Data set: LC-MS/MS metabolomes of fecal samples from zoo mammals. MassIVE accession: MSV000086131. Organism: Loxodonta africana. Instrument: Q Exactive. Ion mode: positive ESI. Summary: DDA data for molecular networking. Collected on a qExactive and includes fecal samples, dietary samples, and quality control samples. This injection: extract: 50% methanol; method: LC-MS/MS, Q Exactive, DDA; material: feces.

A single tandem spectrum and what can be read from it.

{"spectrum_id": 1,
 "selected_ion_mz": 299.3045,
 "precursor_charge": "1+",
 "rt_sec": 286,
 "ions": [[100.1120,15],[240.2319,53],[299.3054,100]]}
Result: Ion C18H39N2O+, likely [M+H]+ of C18H38N2O; structure open. (p = 0.96).
Structure candidates, most likely first: N-[3-(propylamino)propyl]dodecanamide, CCCCCCCCCCCC(=O)NCCCNCCC as [M+H]+ (27%); 3-(dodecanoylamino)propyl-trimethylazanium, CCCCCCCCCCCC(=O)NCCC[N+](C)(C)C as [M]+ (5%); none of these (68%)
Peak assignments: 100.1120 = C6H14N+; 240.2319 = C15H30NO+ (C3H9N lost); 299.3054 = C18H39N2O+ (precursor)
